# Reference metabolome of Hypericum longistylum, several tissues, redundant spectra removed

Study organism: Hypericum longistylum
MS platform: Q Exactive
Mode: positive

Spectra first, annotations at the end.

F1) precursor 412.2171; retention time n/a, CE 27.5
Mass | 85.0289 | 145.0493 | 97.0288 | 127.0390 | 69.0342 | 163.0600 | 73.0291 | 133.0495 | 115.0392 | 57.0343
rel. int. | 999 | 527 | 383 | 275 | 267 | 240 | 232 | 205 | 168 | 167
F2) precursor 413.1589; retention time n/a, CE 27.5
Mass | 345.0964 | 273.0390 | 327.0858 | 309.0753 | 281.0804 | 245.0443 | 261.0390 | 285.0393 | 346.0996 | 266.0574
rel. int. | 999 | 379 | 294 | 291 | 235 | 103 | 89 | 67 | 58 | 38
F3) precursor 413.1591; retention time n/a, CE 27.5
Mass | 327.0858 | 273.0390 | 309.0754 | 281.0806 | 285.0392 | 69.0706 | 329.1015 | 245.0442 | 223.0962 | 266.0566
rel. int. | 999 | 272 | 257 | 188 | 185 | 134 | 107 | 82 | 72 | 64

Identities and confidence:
F1 (412.2171): 3-Hexenylvicianoside, CCC=CCCOC1OC(COC2OCC(O)C(O)C2O)C(O)C(O)C1O or a close isomer (C17H30O10, [M+NH4]+).
Candidates for C17H30O10 [M+NH4]+, with the chance of each: 3-Hexenylvicianoside, CCC=CCCOC1OC(COC2OCC(O)C(O)C2O)C(O)C(O)C1O, p=0.20 | not listed, p=0.80
Peak formulas, by exact mass: 57.0343 C3H5O+ | 69.0342 C4H5O+ | 73.0291 C3H5O2+ | 85.0289 C4H5O2+ | 97.0288 C5H5O2+ | 115.0392 C5H7O3+ | 127.0390 C6H7O3+ | 133.0495 C5H9O4+ | 145.0493 C6H9O4+ | 163.0600 C6H11O5+
F2 (413.1589): C23H25O7+; most likely C23H24O7 as [M+H]+. No structure assigned.
Peak formulas, by exact mass: 245.0443 C13H9O5+ | 261.0390 C13H9O6+ | 273.0390 C14H9O6+ | 281.0804 C17H13O4+ | 285.0393 C15H9O6+ | 309.0753 C18H13O5+ | 327.0858 C18H15O6+ loss of C5H10O | 345.0964 C18H17O7+ loss of C5H8
F3 (413.1591): C23H25O7+; most likely C23H24O7 as [M+H]+. No structure assigned.
Peak formulas, by exact mass: 69.0706 C5H9+ | 223.0962 C12H15O4+ | 245.0442 C13H9O5+ | 273.0390 C14H9O6+ | 281.0806 C17H13O4+ | 285.0392 C15H9O6+ | 309.0754 C18H13O5+ | 327.0858 C18H15O6+ loss of C5H10O | 329.1015 C18H17O6+ loss of C5H8O
